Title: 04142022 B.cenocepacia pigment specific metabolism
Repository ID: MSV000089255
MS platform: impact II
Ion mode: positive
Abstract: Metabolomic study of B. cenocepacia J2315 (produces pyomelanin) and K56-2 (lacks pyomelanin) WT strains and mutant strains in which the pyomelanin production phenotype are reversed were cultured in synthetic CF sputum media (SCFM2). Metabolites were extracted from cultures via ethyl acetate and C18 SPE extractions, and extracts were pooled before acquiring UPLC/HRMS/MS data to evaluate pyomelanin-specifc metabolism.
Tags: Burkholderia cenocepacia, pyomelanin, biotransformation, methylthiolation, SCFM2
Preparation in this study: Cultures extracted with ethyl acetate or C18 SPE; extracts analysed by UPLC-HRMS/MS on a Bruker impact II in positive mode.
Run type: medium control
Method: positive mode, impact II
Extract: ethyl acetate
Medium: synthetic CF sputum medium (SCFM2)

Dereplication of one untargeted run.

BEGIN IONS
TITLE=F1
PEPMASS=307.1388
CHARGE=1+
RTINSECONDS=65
259.0820 999 C12H11N4O3+ (loss of C2H8O)
243.0871 840 C12H11N4O2+ (loss of C2H8O2)
307.1394 702 C14H19N4O4+ (precursor)
275.1134 669 C13H15N4O3+ (loss of CH4O)
231.0869 490 C11H11N4O2+ (loss of C3H8O2)
289.1290 415 C14H17N4O3+ (loss of H2O)
189.0762 240 C9H9N4O+ (loss of C5H10O3)
257.1029 181 C13H13N4O2+ (loss of CH6O2)
274.1052 174 C13H14N4O3+•
217.0708 150 C10H9N4O2+ (loss of C4H10O2)
216.0644 145 C12H10NO3+ (loss of C2H9N3O)
244.0923 140
260.0867 138
273.0978 105 C13H13N4O3+ (loss of CH6O)
276.1179 103
200.0687 99
232.0917 95
230.0799 91 C13H12NO3+ (loss of CH7N3O)
215.0921 82 C11H11N4O+ (loss of C3H8O3)
258.1075 65
242.0784 61
290.1320 60
261.0959 57
161.0828 52 C8H9N4+ (loss of C6H10O4)
123.0659 49
245.1003 43
201.0745 39
228.0653 37
213.0771 33
END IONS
Ion C14H19N4O4+, likely [M+H]+ of C14H18N4O4; structure open. Confidence 0.97.
Ranked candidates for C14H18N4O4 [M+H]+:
Trimethoprim impurity c, COc1cc(C(O)c2cnc(N)nc2N)cc(OC)c1OC (0.18)
COc1cc(OC)c(C(O)c2cnc(N)nc2N)cc1OC (in silico) (0.11)
none of these (0.71)

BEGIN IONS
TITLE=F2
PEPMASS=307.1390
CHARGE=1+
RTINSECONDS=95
259.0823 999 C12H11N4O3+ (loss of C2H8O)
307.1394 848 C14H19N4O4+ (precursor)
243.0871 811 C12H11N4O2+ (loss of C2H8O2)
289.1289 499 C14H17N4O3+ (loss of H2O)
231.0872 467 C11H11N4O2+ (loss of C3H8O2)
274.1053 230 C13H14N4O3+•
257.1032 172 C13H13N4O2+ (loss of CH6O2)
244.0922 150
260.0852 142
216.0637 135 C10H8N4O2+•
273.0980 113 C13H13N4O3+ (loss of CH6O)
230.0792 89
290.1323 78
232.0902 65
242.0793 47
258.1082 40
213.0765 36
275.1093 34
228.0632 23
200.0684 22
188.0690 21
241.0712 21
244.0591 20
245.0992 20
END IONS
Ion C14H19N4O4+, likely [M+H]+ of C14H18N4O4; structure open. Confidence 0.99.
Ranked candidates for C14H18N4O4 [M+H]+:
Trimethoprim impurity c, COc1cc(C(O)c2cnc(N)nc2N)cc(OC)c1OC (0.18)
COc1cc(OC)c(C(O)c2cnc(N)nc2N)cc1OC (in silico) (0.11)
none of these (0.71)

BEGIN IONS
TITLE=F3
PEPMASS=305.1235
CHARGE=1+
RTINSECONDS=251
305.1239 999 C14H17N4O4+ (precursor)
275.0773 314 C12H11N4O4+ (loss of C2H6)
137.0454 301 C5H5N4O+ (loss of C9H12O3)
244.0948 168 C12H12N4O2+•
289.0929 165 C13H13N4O4+ (loss of CH4)
259.0824 147 C12H11N4O3+ (loss of C2H6O)
95.0237 132 C4H3N2O+
271.0827 112 C13H11N4O3+ (loss of CH6O)
215.0919 63 C11H11N4O+ (loss of C3H6O3)
243.0878 49 C12H11N4O2+ (loss of C2H6O2)
276.0815 44
261.0970 41 C12H13N4O3+ (loss of C2H4O)
201.0768 41 C10H9N4O+ (loss of C4H8O3)
247.0816 39 C11H11N4O3+ (loss of C3H6O)
290.0977 33
260.0876 30
216.0990 29 C8H14N3O4+ (loss of C6H3N)
272.0872 26
181.0858 22
245.0980 21
195.0646 17 C10H11O4+ (loss of C4H6N4)
138.0484 16
110.0586 14
163.0508 14 C8H7N2O2+ (loss of C6H10N2O2)
214.0844 14
229.0722 14 C11H9N4O2+ (loss of C3H8O2)
231.0880 12 C11H11N4O2+ (loss of C3H6O2)
68.0134 11 C3H2NO+
202.0797 11
111.0660 10 C4H7N4+ (loss of C10H10O4)
187.0970 10
273.0978 9 C13H13N4O3+ (loss of CH4O)
213.0748 9
246.0748 9 C13H12NO4+ (loss of CH5N3)
262.1028 8
273.0617 8
END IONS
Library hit: 5-(3,4,5-Trimethoxybenzoyl)-2,4-pyrimidinediamine; C14H16N4O4; [M+H]+; COc1cc(C(=O)c2cnc(N)nc2N)cc(OC)c1OC.

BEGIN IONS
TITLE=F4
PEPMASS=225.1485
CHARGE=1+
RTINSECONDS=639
207.1380 999 C13H19O2+ (loss of H2O)
225.1485 847 C13H21O3+ (precursor)
121.1012 161 C9H13+ (loss of C4H8O3)
208.1424 106
109.1014 99 C8H13+ (loss of C5H8O3)
192.1140 92
149.0957 85 C10H13O+ (loss of C3H8O2)
95.0847 61 C7H11+ (loss of C6H10O3)
136.1248 55
91.0543 53 C7H7+ (loss of C6H14O3)
105.0706 51 C8H9+ (loss of C5H12O3)
END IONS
Ion C13H21O3+, likely [M+H]+ of C13H20O3; structure open. Confidence 0.97.

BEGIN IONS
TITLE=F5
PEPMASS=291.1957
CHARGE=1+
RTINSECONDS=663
249.1849 999 C16H25O2+ (loss of C2H2O)
291.1951 495 C18H27O3+ (precursor)
233.1532 261 C15H21O2+ (loss of C3H6O)
250.1878 151
234.1573 45
217.1581 35
219.1379 32
203.1065 24
END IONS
The ion is C18H27O3+. Confidence 1.00.
Ranked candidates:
COC(=O)CC(O)c1cc(C(C)(C)C)c(O)c(C(C)(C)C)c1 as [M+H-H2O]+ (0.08)
1-(3,5-ditert-butyl-4-hydroxyphenyl)butane-1,3-dione, CC(=O)CC(=O)c1cc(C(C)(C)C)c(O)c(C(C)(C)C)c1 as [M+H]+ (0.05)
none of these (0.87)

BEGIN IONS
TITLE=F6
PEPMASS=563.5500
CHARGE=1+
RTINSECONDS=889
282.2784 999 C18H36NO+
283.2820 170
97.1007 106 C7H13+
83.0853 96 C6H11+
265.2524 78 C18H33O+
247.2413 69 C18H31+
111.1159 65 C8H15+
135.1167 63 C10H15+
114.0911 61 C6H12NO+
95.0855 57 C7H11+
100.0751 57 C5H10NO+
149.1318 45 C11H17+
111.0802 42 C7H11O+
121.1012 42 C9H13+
97.0649 40 C6H9O+
109.1009 40
128.1067 35
142.1225 33
81.0700 33
69.0695 32
125.0959 30
107.0845 25
163.1470 24
127.0611 24
86.0598 22
93.0695 22
139.1109 21
END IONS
The ion is C36H71N2O2+. Confidence 1.00.

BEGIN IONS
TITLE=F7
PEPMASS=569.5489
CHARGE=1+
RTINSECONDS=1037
267.2680 999 C18H35O+
285.2784 577 C18H37O2+
95.0853 216 C7H11+
268.2714 157
85.1009 147 C6H13+
97.1009 114 C7H13+
286.2812 113
109.1008 111 C8H13+
303.2892 102 C18H39O3+
71.0858 94 C5H11+
81.0697 77 C6H9+
111.1170 74 C8H15+
83.0856 72 C6H11+
123.1159 68 C9H15+
249.2563 55 C18H33+
137.1316 54 C10H17+
151.1485 38
103.0758 32
END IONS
The ion is C36H73O4+. Confidence 1.00.

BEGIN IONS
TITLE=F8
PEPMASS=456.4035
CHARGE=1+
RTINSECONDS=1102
142.1222 999 C8H16NO+
456.4043 518 C27H54NO4+ (precursor)
283.2629 295 C18H35O2+ (loss of C9H19NO2)
174.1490 192 C9H20NO2+
118.0867 77 C5H12NO2+
143.1256 72
284.2660 69
100.0757 48 C5H10NO+
END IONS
Ion formula probably C27H54NO4+. Confidence 0.62.
